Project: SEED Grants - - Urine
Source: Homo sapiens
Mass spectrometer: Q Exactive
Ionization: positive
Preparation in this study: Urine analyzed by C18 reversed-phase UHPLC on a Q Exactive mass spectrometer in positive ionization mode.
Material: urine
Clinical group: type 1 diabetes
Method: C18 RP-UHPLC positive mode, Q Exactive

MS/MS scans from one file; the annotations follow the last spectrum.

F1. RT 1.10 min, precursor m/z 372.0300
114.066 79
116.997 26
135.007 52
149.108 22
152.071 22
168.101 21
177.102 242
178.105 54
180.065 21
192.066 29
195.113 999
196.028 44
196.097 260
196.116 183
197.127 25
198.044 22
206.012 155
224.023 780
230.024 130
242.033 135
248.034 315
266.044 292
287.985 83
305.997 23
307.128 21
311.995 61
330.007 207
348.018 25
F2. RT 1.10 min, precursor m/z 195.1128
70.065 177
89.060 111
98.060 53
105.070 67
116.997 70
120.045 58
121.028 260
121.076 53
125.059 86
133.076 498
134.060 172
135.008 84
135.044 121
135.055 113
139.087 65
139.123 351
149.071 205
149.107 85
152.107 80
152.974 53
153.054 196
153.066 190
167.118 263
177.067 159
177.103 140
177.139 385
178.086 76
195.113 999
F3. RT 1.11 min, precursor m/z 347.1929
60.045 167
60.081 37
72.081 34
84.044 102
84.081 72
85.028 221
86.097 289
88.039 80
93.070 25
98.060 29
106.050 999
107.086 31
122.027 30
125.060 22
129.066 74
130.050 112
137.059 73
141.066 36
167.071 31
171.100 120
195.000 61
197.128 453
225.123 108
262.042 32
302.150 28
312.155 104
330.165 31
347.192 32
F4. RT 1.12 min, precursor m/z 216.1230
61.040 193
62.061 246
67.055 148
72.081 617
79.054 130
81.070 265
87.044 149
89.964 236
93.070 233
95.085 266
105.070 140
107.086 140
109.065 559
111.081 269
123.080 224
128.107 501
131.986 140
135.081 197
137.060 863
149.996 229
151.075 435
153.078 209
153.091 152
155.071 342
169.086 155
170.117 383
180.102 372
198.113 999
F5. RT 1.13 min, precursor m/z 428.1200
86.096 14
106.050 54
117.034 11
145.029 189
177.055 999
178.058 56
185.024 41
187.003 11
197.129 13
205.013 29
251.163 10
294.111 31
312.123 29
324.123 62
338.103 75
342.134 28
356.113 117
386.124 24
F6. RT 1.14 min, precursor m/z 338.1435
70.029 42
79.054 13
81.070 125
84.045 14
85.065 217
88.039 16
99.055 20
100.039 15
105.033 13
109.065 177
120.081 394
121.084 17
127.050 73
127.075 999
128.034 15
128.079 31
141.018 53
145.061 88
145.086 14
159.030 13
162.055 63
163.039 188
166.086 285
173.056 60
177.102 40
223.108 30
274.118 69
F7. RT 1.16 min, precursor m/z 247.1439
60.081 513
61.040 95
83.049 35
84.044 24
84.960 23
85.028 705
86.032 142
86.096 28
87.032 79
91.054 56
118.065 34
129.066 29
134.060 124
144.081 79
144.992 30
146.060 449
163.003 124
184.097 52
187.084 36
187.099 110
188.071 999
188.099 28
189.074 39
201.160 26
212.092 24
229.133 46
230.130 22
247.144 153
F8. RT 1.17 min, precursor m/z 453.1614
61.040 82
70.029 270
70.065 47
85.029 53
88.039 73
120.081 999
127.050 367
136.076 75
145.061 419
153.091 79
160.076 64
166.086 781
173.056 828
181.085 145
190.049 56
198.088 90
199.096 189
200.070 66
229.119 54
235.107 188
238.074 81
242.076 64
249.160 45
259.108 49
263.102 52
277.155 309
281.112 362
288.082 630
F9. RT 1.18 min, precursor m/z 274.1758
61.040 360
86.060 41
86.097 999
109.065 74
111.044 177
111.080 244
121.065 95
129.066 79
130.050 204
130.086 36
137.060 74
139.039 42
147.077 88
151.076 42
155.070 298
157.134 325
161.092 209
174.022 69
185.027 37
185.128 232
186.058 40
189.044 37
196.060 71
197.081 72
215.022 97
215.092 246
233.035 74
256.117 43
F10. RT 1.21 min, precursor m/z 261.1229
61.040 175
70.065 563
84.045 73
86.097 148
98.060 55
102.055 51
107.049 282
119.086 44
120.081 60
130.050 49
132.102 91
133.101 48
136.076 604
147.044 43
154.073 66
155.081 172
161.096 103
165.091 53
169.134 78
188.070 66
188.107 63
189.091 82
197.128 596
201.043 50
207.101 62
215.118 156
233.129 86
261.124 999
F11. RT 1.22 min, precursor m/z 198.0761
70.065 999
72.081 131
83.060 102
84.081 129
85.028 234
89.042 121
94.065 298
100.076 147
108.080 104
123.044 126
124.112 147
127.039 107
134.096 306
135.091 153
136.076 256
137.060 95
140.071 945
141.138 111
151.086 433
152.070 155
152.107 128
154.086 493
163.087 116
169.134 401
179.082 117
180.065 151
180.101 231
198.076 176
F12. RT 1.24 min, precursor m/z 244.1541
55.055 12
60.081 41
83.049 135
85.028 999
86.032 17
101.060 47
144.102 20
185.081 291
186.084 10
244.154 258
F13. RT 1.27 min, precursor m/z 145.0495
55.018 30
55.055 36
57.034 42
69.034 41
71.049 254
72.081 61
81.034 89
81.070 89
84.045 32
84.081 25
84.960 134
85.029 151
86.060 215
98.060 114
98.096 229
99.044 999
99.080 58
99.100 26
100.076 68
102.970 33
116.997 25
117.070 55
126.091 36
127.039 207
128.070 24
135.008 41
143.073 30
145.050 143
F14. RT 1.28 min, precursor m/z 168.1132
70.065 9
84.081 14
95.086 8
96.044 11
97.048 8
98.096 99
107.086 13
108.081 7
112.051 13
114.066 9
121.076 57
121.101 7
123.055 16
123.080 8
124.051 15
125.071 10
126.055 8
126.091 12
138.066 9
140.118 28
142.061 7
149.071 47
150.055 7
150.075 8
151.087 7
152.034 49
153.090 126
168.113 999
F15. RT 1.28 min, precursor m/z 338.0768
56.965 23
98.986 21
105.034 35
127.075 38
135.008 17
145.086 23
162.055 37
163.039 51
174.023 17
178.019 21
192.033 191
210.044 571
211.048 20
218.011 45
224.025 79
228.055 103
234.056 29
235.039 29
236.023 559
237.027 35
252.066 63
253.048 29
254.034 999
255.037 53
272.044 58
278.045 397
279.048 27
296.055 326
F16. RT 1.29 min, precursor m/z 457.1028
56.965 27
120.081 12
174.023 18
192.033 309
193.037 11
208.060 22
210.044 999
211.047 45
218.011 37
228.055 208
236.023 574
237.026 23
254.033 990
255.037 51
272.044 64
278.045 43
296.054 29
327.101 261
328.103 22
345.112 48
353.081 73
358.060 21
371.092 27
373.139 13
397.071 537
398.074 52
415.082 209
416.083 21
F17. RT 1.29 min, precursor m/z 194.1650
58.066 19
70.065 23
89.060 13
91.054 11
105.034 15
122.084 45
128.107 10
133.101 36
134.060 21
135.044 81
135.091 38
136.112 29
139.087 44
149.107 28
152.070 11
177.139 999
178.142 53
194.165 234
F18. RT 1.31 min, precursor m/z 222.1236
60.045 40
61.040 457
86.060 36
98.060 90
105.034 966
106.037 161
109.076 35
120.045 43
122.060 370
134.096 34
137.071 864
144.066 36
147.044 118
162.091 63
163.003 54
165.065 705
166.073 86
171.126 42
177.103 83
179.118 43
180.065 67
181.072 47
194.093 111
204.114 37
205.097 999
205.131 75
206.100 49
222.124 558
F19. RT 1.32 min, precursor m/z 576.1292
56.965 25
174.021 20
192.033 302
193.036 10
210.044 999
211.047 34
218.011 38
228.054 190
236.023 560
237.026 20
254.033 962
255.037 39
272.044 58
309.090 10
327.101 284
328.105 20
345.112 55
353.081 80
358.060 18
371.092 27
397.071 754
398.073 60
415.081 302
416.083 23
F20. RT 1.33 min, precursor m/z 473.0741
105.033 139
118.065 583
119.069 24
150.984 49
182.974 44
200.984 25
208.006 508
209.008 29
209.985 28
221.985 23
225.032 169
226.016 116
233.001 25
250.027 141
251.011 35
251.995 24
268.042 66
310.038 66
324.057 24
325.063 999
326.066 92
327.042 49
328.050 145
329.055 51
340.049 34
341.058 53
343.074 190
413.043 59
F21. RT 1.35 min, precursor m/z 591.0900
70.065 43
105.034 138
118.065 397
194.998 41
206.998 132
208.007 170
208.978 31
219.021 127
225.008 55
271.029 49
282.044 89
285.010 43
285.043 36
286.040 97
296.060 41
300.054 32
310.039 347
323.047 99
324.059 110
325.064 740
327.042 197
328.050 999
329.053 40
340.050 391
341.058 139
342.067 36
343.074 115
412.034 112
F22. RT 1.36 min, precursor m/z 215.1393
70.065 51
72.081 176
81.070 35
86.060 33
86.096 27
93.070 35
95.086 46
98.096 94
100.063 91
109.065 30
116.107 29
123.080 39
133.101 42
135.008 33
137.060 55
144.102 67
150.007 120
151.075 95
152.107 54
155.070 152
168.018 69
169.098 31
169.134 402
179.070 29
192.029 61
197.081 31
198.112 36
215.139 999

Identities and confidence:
F1 (372.0300): No confident match or formula.
F2 (195.1128): Ion formula C10H15N2O2+; adduct and structure open.
Peak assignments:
- 70.065 C4H8N+
- 98.060 C5H8NO+ loss of C5H7NO
- 105.070 C8H9+ loss of C2H6N2O2
- 120.045 C7H6NO+ loss of C3H9NO
- 121.028 C7H5O2+ loss of C3H10N2
- 121.076 C7H9N2+ loss of C3H6O2
- 125.059 C7H9O2+ loss of C3H6N2
- 133.076 C8H9N2+ loss of C2H6O2
- 134.060 C8H8NO+ loss of C2H7NO
- 135.044 C8H7O2+ loss of C2H8N2
- 135.055 C7H7N2O+ loss of C3H8O
- 139.087 C7H11N2O+ loss of C3H4O
- 139.123 C8H15N2+ loss of C2O2
- 149.071 C8H9N2O+ loss of C2H6O
- 149.107 C9H13N2+ loss of CH2O2
- 152.107 C9H14NO+ loss of HNCO
- 153.066 C7H9N2O2+ loss of C3H6
- 167.118 C9H15N2O+ loss of CO
- 177.103 C10H13N2O+ loss of H2O
- 178.086 C10H12NO2+ loss of NH3
- 195.113 C10H15N2O2+ precursor
F3 (347.1929): Ion C14H27N4O6+, likely [M+NH4]+ of C14H23N3O6; structure open. Estimated probability 0.97.
Peak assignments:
- 60.045 C2H6NO+
- 84.044 C4H6NO+
- 84.081 C5H10N+
- 85.028 C4H5O2+
- 86.097 C5H12N+
- 88.039 C3H6NO2+
- 106.050 C3H8NO3+
- 129.066 C5H9N2O2+
- 130.050 C5H8NO3+
- 137.059 C8H9O2+
- 197.128 C10H17N2O2+
- 225.123 C11H17N2O3+
- 312.155 C14H22N3O5+ loss of H2O + NH3
- 347.192 C14H27N4O6+ precursor
Candidates, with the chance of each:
- Gln-Ile-Ser, CCC(C)C(NC(=O)C(N)CCC(N)=O)C(=O)NC(CO)C(=O)O as [M+H]+: 5%
- Gln-Leu-Ser, CC(C)CC(NC(=O)C(N)CCC(N)=O)C(=O)NC(CO)C(=O)O as [M+H]+: 5%
- CC(C)CC(NC(=O)C1CCC(=O)N1)C(=O)NC(CO)C(=O)O as [M+NH4]+ (in silico): 4%
- something else: 86%
F4 (216.1230): Ion formula C10H18NO4+; adduct and structure open. Estimated probability 1.00.
Peak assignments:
- 62.061 C2H8NO+
- 67.055 C5H7+
- 72.081 C4H10N+
- 79.054 C6H7+
- 81.070 C6H9+
- 87.044 C4H7O2+
- 93.070 C7H9+
- 95.085 C7H11+
- 105.070 C8H9+
- 107.086 C8H11+
- 109.065 C7H9O+
- 111.081 C7H11O+
- 123.080 C8H11O+ loss of C2H7NO3
- 128.107 C7H14NO+ loss of C3H4O3
- 135.081 C9H11O+ loss of CH7NO3
- 137.060 C8H9O2+ loss of C2H9NO2
- 151.075 C9H11O2+ loss of CH7NO2
- 153.078 C8H11NO2+•
- 153.091 C9H13O2+ loss of CH5NO2
- 155.071 C8H11O3+ loss of C2H7NO
- 169.086 C9H13O3+ loss of CH5NO
- 170.117 C9H16NO2+ loss of CH2O2
- 180.102 C10H14NO2+ loss of 2 H2O
- 198.113 C10H16NO3+ loss of H2O
F5 (428.1200): Ion formula C18H22NO11+; adduct and structure open. Estimated probability 0.94.
Peak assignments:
- 106.050 C3H8NO3+
- 145.029 C9H5O2+
- 177.055 C10H9O3+
F6 (338.1435): Ion formula C13H24NO9+; adduct and structure open.
Peak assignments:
- 81.070 C6H9+
- 85.065 C5H9O+
- 109.065 C7H9O+
- 127.075 C7H11O2+
- 141.018 C6H5O4+
- 162.055 C9H8NO2+
- 163.039 C9H7O3+
- 166.086 C9H12NO2+
F7 (247.1439): Ion formula C14H19N2O2+; adduct and structure open.
Peak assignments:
- 60.081 C3H10N+
- 85.028 C4H5O2+
- 91.054 C7H7+
- 134.060 C8H8NO+
- 144.081 C10H10N+
- 146.060 C9H8NO+
- 187.099 C12H13NO+•
- 188.071 C11H10NO2+ loss of C3H9N
- 229.133 C14H17N2O+ loss of H2O
- 247.144 C14H19N2O2+ precursor
F8 (453.1614): Ion C19H25N4O9+, likely [M+H]+ of C19H24N4O9; structure open.
Peak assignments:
- 70.029 C3H4NO+
- 70.065 C4H8N+
- 85.029 C4H5O2+
- 88.039 C3H6NO2+
- 120.081 C8H10N+
- 127.050 C5H7N2O2+
- 136.076 C8H10NO+
- 145.061 C5H9N2O3+
- 153.091 C9H13O2+
- 160.076 C10H10NO+
- 166.086 C9H12NO2+
- 173.056 C6H9N2O4+
- 181.085 C10H13O3+
- 190.049 C10H8NO3+
- 198.088 C8H12N3O3+
- 199.096 C10H15O4+
- 200.070 C12H10NO2+
- 229.119 C10H17N2O4+
- 235.107 C12H15N2O3+
- 249.160 C14H21N2O2+
- 259.108 C14H15N2O3+
- 263.102 C13H15N2O4+
- 277.155 C15H21N2O3+
- 288.082 C10H14N3O7+
Candidates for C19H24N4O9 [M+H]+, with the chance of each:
- NCC(=O)NC(CC(=O)O)C(=O)NC(CC(=O)O)C(=O)NC(Cc1ccccc1)C(=O)O (in silico): 7%
- NC(CC(=O)O)C(=O)NCC(=O)NC(CC(=O)O)C(=O)NC(Cc1ccccc1)C(=O)O (in silico): 4%
- something else: 89%
F9 (274.1758): Ion formula C12H24N3O4+; adduct and structure open. This ion alone may not settle the call.
Peak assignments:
- 86.060 C4H8NO+
- 86.097 C5H12N+
- 109.065 C7H9O+
- 111.044 C6H7O2+
- 111.080 C7H11O+
- 121.065 C8H9O+
- 129.066 C5H9N2O2+
- 130.050 C5H8NO3+
- 137.060 C8H9O2+
- 139.039 C7H7O3+
- 147.077 C5H11N2O3+
- 151.076 C9H11O2+
- 155.070 C8H11O3+
- 157.134 C8H17N2O+
- 161.092 C6H13N2O3+
- 185.128 C9H17N2O2+ loss of C3H7NO2
F10 (261.1229): Ion formula C14H17N2O3+; adduct and structure open. Class: Carboxylic acids and derivatives. Estimated probability 1.00.
Peak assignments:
- 70.065 C4H8N+
- 84.045 C4H6NO+
- 86.097 C5H12N+
- 98.060 C5H8NO+
- 102.055 C4H8NO2+
- 107.049 C7H7O+
- 119.086 C9H11+
- 120.081 C8H10N+
- 130.050 C5H8NO3+
- 133.101 C10H13+
- 136.076 C8H10NO+
- 147.044 C9H7O2+
- 154.073 C7H10N2O2+•
- 155.081 C7H11N2O2+
- 161.096 C11H13O+
- 165.091 C10H13O2+ loss of C4H4N2O
- 188.070 C11H10NO2+ loss of C3H7NO
- 188.107 C12H14NO+ loss of C2H3NO2
- 189.091 C12H13O2+ loss of C2H4N2O
- 207.101 C12H15O3+ loss of C2H2N2
- 215.118 C13H15N2O+ loss of CH2O2
- 233.129 C13H17N2O2+ loss of CO
- 261.124 C14H17N2O3+ precursor
F11 (198.0761): Ion formula C9H12NO4+; adduct and structure open. Estimated probability 0.99.
Peak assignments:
- 70.065 C4H8N+
- 84.081 C5H10N+
- 85.028 C4H5O2+
- 94.065 C6H8N+
- 100.076 C5H10NO+ loss of C4H2O3
- 108.080 C7H10N+ loss of C2H2O4
- 123.044 C7H7O2+ loss of C2H5NO2
- 127.039 C6H7O3+ loss of C3H5NO
- 136.076 C8H10NO+ loss of CH2O3
- 137.060 C8H9O2+ loss of CH3NO2
- 140.071 C7H10NO2+ loss of C2H2O2
- 152.070 C8H10NO2+ loss of CH2O2
- 154.086 C8H12NO2+ loss of CO2
- 180.065 C9H10NO3+ loss of H2O
- 198.076 C9H12NO4+ precursor
F12 (244.1541): Ion formula C12H22NO4+; adduct and structure open. Class: Fatty Acyls. Estimated probability 1.00.
Peak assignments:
- 60.081 C3H10N+
- 83.049 C5H7O+
- 85.028 C4H5O2+
- 101.060 C5H9O2+
- 185.081 C9H13O4+ loss of C3H9N
- 244.154 C12H22NO4+ precursor
F13 (145.0495): Ion formula C6H9O4+; adduct and structure open. Estimated probability 1.00.
Peak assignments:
- 57.034 C3H5O+ loss of C3H4O3
- 69.034 C4H5O+ loss of C2H4O3
- 71.049 C4H7O+ loss of C2H2O3
- 81.034 C5H5O+ loss of CH2O2 + H2O
- 85.029 C4H5O2+ loss of C2H4O2
- 99.044 C5H7O2+ loss of CH2O2
- 127.039 C6H7O3+ loss of H2O
- 145.050 C6H9O4+ precursor
F14 (168.1132): Ion formula C8H14N3O+; adduct and structure open. Estimated probability 0.99.
Peak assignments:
- 70.065 C4H8N+ loss of C4H6N2O
- 84.081 C5H10N+ loss of C3H4N2O
- 95.086 C7H11+ loss of CH3N3O
- 96.044 C5H6NO+ loss of C3H8N2
- 98.096 C6H12N+ loss of C2H2N2O
- 108.081 C7H10N+ loss of CH4N2O
- 112.051 C4H6N3O+ loss of C4H8
- 114.066 C4H8N3O+ loss of C4H6
- 121.076 C7H9N2+ loss of CH5NO
- 123.055 C6H7N2O+ loss of C2H7N
- 124.051 C5H6N3O+ loss of C3H8
- 125.071 C6H9N2O+ loss of C2H5N
- 126.091 C7H12NO+ loss of CH2N2
- 138.066 C6H8N3O+ loss of C2H6
- 140.118 C7H14N3+ loss of CO
- 151.087 C8H11N2O+ loss of NH3
- 153.090 C7H11N3O+•
- 168.113 C8H14N3O+ precursor
F15 (338.0768): No annotation.
F16 (457.1028): No annotation.
F17 (194.1650): Ion C11H20N3+, likely [M+H]+ of C11H19N3; structure open. Class: Diazines. Estimated probability 0.85.
Peak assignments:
- 177.139 C11H17N2+ loss of NH3
- 194.165 C11H20N3+ precursor
F18 (222.1236): Ion C11H16N3O2+, likely [M+H]+ of C11H15N3O2; structure open. Estimated probability 0.81.
Peak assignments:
- 98.060 C5H8NO+
- 105.034 C7H5O+
- 120.045 C7H6NO+
- 122.060 C7H8NO+
- 137.071 C7H9N2O+ loss of C4H7NO
- 147.044 C9H7O2+ loss of C2H9N3
- 162.091 C10H12NO+ loss of CH4N2O
- 177.103 C10H13N2O+ loss of CH3NO
- 179.118 C10H15N2O+ loss of HNCO
- 194.093 C9H12N3O2+ loss of C2H4
- 205.097 C11H13N2O2+ loss of NH3
- 222.124 C11H16N3O2+ precursor
F19 (576.1292): Not annotated.
F20 (473.0741): No confident match or formula.
F21 (591.0900): Not annotated.
F22 (215.1393): Best ion formula, uncertain: C10H19N2O3+. Class: Carboxylic acids and derivatives.
Peak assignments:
- 70.065 C4H8N+
- 72.081 C4H10N+
- 81.070 C6H9+
- 86.060 C4H8NO+
- 86.096 C5H12N+
- 93.070 C7H9+
- 95.086 C7H11+
- 98.096 C6H12N+
- 109.065 C7H9O+
- 116.107 C6H14NO+ loss of C4H5NO2
- 123.080 C8H11O+ loss of C2H8N2O2
- 137.060 C8H9O2+ loss of C2H10N2O
- 144.102 C7H14NO2+ loss of C3H5NO
- 151.075 C9H11O2+ loss of CH8N2O
- 152.107 C9H14NO+ loss of CH5NO2
- 155.070 C8H11O3+ loss of C2H8N2
- 169.098 C8H13N2O2+ loss of C2H6O
- 169.134 C9H17N2O+ loss of CH2O2
- 198.112 C10H16NO3+ loss of NH3
- 215.139 C10H19N2O3+ precursor
